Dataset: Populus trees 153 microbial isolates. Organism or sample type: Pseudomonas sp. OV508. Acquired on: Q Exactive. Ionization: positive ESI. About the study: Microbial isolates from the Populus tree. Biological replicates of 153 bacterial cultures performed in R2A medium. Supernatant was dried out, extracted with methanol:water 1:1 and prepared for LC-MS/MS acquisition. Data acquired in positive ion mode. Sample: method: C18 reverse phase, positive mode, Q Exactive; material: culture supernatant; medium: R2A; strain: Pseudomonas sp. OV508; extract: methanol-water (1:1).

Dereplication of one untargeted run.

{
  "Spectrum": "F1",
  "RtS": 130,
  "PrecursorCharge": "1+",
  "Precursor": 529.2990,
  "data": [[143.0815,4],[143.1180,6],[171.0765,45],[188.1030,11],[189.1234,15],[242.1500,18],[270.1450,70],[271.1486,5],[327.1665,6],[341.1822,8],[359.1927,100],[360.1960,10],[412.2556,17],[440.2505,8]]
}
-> Ion C23H41N6O8+, likely [M+H]+ of C23H40N6O8; structure open.

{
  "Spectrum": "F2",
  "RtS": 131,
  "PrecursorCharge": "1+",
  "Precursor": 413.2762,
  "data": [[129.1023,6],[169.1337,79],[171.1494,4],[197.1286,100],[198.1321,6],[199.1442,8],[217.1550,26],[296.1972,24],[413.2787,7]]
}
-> Ion C20H37N4O5+, likely [M+H]+ of C20H36N4O5; structure open. Likely class: Polypeptides.
Possible structures for C20H36N4O5 [M+H]+ (probability): CC(C)C(NC(=O)C(NC(=O)C(NC(=O)C1CCCN1)C(C)C)C(C)C)C(=O)O (in silico) 0.19; something else 0.81

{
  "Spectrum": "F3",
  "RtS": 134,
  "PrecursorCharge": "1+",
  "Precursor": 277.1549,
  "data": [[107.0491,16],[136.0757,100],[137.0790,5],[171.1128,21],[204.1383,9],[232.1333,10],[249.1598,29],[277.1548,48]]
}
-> Ion formula C15H21N2O3+; adduct and structure open. Likely class: Carboxylic acids and derivatives.

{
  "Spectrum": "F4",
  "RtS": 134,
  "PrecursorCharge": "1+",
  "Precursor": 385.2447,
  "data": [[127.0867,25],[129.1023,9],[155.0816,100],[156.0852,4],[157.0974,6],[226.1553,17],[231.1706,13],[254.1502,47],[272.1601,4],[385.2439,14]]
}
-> Ion C18H33N4O5+, likely [M+H]+ of C18H32N4O5; structure open.

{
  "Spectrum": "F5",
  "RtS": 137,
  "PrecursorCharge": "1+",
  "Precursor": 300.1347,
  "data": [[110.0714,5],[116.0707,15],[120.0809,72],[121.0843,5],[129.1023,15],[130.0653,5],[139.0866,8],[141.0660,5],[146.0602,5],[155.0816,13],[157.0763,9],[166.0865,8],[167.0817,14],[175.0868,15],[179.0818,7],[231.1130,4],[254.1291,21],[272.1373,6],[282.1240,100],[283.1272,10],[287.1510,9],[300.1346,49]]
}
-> Best ion formula, uncertain: C16H18N3O3+.

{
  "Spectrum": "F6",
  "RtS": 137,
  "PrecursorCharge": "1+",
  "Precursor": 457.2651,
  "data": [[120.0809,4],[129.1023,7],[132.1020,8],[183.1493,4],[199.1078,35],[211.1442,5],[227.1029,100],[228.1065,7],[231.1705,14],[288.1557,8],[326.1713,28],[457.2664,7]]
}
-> Ion C21H37N4O7+, likely [M+H]+ of C21H36N4O7; structure open.

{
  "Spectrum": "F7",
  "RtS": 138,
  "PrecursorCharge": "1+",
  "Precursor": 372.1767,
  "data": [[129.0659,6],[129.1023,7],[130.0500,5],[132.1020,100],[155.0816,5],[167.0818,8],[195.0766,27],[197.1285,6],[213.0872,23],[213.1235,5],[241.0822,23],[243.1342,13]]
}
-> Ion C16H26N3O7+, likely [M+H]+ of C16H25N3O7; structure open.
Possible structures (probability): Glu-Glu-Ile, CCC(C)C(NC(=O)C(CCC(=O)O)NC(=O)C(N)CCC(=O)O)C(=O)O as [M+H-H2O]+ 0.05; Glu-Glu-Leu, CC(C)CC(NC(=O)C(CCC(=O)O)NC(=O)C(N)CCC(=O)O)C(=O)O as [M+H-H2O]+ 0.04; CCC(C)C(NC(=O)C(CCC(=O)O)NC(=O)C1CCC(=O)N1)C(=O)O as [M+H]+ (in silico) 0.04; something else 0.87

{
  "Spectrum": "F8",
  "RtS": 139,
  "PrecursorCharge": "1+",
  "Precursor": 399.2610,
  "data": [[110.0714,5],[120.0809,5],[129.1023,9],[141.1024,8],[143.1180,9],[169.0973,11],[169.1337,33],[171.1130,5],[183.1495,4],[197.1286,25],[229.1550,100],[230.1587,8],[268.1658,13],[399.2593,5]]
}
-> Ion formula C19H35N4O5+; adduct and structure open. May be an in-source fragment.

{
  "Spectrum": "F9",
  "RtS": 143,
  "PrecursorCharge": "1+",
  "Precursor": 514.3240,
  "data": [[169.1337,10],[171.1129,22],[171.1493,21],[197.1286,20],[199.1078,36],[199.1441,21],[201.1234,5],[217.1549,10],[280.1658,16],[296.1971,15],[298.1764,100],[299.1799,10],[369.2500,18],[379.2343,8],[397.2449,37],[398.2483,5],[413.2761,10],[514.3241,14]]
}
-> Ion C24H44N5O7+, likely [M+H]+ of C24H43N5O7; structure open. Likely class: Polypeptides.
Possible structures for C24H43N5O7 [M+H]+ (probability): CC(C)C(NC(=O)C(NC(=O)C(NC(=O)C1CCCN1C(=O)C(N)C(C)O)C(C)C)C(C)C)C(=O)O (in silico) 0.11; something else 0.89

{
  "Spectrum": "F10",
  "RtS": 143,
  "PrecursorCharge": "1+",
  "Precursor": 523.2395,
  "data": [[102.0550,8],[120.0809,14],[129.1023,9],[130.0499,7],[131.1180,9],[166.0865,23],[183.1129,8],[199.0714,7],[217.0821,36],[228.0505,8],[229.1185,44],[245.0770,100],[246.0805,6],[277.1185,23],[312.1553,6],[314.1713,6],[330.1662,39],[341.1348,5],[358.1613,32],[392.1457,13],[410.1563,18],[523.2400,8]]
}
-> Ion C24H35N4O9+, likely [M+H]+ of C24H34N4O9; structure open.

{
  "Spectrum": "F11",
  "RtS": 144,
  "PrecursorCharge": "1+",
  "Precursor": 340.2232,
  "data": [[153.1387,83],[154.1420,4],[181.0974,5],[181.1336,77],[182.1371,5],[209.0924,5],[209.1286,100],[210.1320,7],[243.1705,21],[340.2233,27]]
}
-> Ion C17H30N3O4+, likely [M+H]+ of C17H29N3O4; structure open.

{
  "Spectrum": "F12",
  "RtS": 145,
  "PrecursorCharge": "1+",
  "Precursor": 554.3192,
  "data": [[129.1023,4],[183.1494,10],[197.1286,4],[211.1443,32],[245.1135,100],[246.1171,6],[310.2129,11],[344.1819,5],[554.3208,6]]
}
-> Ion C26H44N5O8+, likely [M+H]+ of C26H43N5O8; structure open.
Possible structures for C26H43N5O8 [M+H]+ (probability): CC(C)CC(N)C(=O)N1CCCC1C(=O)NC(C(=O)N1CCCC1C(=O)NC(CCC(=O)O)C(=O)O)C(C)C (in silico) 0.09; CCC(C)C(N)C(=O)N1CCCC1C(=O)NC(C(=O)N1CCCC1C(=O)NC(CCC(=O)O)C(=O)O)C(C)C (in silico) 0.03; something else 0.88

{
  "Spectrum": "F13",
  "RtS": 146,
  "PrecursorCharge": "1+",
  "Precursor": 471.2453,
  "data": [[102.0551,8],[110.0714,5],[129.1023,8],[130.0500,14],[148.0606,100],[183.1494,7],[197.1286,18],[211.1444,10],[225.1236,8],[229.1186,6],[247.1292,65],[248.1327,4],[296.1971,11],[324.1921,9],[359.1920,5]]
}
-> Ion C21H35N4O8+, likely [M+H]+ of C21H34N4O8; structure open. Likely class: Polypeptides.

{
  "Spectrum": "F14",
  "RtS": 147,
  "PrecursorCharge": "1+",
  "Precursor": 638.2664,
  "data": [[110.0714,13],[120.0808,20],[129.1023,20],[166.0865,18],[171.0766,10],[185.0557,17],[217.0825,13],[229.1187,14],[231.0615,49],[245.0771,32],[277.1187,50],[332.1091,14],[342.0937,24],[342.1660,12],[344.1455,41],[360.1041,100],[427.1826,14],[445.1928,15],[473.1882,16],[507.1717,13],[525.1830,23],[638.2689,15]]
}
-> Ion C28H40N5O12+, likely [M+H]+ of C28H39N5O12; structure open. Likely class: Carboxylic acids and derivatives.

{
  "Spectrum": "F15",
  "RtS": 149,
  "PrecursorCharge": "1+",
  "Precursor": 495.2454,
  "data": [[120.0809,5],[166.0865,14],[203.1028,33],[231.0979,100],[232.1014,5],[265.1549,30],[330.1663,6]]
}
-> Ion C23H35N4O8+, likely [M+H]+ of C23H34N4O8; structure open.
Possible structures for C23H34N4O8 [M+H]+ (probability): CC(C)C(NC(=O)C(CCC(=O)O)NC(=O)C(N)C(C)O)C(=O)NC(Cc1ccccc1)C(=O)O (in silico) 0.17; something else 0.83

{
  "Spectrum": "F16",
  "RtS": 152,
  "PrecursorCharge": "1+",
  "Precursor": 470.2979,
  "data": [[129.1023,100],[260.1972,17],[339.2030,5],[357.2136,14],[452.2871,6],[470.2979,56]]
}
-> Ion formula C22H40N5O6+; adduct and structure open.

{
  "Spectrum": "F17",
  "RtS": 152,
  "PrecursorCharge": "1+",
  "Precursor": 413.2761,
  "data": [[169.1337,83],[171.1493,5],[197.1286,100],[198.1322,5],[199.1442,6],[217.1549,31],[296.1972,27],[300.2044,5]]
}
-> Ion C20H37N4O5+, likely [M+H]+ of C20H36N4O5; structure open. Likely class: Polypeptides.
Possible structures for C20H36N4O5 [M+H]+ (probability): CC(C)C(NC(=O)C(NC(=O)C(NC(=O)C1CCCN1)C(C)C)C(C)C)C(=O)O (in silico) 0.19; something else 0.81

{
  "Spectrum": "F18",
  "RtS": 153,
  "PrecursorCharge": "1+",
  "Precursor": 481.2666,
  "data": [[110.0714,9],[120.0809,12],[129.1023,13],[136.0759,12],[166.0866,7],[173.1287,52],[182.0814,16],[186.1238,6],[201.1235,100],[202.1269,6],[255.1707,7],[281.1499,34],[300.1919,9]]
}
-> Ion C23H37N4O7+, likely [M+H]+ of C23H36N4O7; structure open.
Possible structures for C23H36N4O7 [M+H]+ (probability): CCC(C)C(NC(=O)C(N)CO)C(=O)NC(C(=O)NC(Cc1ccc(O)cc1)C(=O)O)C(C)C (in silico) 0.06; CC(C)CC(NC(=O)C(N)CO)C(=O)NC(C(=O)NC(Cc1ccc(O)cc1)C(=O)O)C(C)C (in silico) 0.04; something else 0.90

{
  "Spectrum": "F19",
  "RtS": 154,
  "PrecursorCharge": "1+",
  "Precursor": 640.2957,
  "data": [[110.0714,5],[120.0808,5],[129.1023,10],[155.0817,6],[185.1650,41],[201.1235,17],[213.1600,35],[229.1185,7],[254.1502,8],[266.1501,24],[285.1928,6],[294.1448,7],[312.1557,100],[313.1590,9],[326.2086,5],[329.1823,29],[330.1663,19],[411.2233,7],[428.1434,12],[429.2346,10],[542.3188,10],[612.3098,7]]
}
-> Ion C25H47N5O12P+, likely [M+H]+ of C25H46N5O12P; structure open.

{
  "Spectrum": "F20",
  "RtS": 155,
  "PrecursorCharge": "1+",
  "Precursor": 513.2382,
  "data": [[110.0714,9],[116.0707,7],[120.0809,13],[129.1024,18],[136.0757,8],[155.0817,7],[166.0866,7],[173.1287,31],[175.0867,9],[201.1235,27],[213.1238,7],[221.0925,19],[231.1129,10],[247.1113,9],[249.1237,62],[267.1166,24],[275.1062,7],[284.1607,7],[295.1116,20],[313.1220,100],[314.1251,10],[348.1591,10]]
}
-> Ion C23H37N4O7S+, likely [M+H]+ of C23H36N4O7S; structure open. Likely class: Carboxylic acids and derivatives.

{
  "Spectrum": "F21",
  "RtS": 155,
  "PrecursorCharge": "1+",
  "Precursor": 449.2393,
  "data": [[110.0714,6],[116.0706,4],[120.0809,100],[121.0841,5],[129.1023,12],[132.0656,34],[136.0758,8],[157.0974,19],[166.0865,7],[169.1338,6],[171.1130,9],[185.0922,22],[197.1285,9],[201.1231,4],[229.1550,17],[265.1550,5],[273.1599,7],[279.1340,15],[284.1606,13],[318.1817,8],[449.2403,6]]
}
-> Ion C22H33N4O6+, likely [M+H]+ of C22H32N4O6; structure open.

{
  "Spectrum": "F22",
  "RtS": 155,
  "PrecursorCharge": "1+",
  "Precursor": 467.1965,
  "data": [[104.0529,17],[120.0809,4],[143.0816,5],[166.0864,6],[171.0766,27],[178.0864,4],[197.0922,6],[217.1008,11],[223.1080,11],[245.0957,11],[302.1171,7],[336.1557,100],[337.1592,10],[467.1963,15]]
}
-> Ion C21H31N4O6S+, likely [M+H]+ of C21H30N4O6S; structure open. Likely class: Carboxylic acids and derivatives.
Possible structures for C21H30N4O6S [M+H]+ (probability): CSCCC(N)C(=O)N1CC(O)CC1C(=O)NCC(=O)NC(Cc1ccccc1)C(=O)O (in silico) 0.17; something else 0.83

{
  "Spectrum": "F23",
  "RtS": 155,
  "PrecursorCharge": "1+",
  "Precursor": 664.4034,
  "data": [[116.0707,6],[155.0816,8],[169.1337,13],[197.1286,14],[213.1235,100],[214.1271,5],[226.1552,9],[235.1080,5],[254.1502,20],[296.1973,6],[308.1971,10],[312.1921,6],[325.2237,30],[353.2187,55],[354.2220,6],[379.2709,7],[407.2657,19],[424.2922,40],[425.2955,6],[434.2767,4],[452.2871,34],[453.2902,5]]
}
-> Ion C32H54N7O8+, likely [M+H]+ of C32H53N7O8; structure open. Likely class: Polypeptides.

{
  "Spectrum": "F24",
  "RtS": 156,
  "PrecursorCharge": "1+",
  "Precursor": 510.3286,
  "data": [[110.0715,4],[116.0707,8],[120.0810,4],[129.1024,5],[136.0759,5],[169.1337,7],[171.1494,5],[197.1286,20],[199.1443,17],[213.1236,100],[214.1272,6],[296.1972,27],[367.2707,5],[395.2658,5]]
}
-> Ion C25H44N5O6+, likely [M+H]+ of C25H43N5O6; structure open. Likely class: Polypeptides.
Possible structures for C25H43N5O6 [M+H]+ (probability): CC(C)C(N)C(=O)NC(C(=O)NC(C(=O)N1CCCC1C(=O)N1CCCC1C(=O)O)C(C)C)C(C)C 0.49; CC(C)C(N)C(=O)NC(C(=O)N1CCCC1C(=O)NC(C(=O)N1CCCC1C(=O)O)C(C)C)C(C)C 0.03; something else 0.48

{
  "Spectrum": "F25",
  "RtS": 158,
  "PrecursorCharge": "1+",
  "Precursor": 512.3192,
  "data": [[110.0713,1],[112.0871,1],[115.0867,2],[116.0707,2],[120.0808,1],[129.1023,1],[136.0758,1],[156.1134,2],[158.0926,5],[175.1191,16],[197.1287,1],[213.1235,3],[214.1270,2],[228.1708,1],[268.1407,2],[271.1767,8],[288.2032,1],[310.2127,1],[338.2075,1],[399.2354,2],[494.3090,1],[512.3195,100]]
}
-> Ion C23H42N7O6+, likely [M+H]+ of C23H41N7O6; structure open.
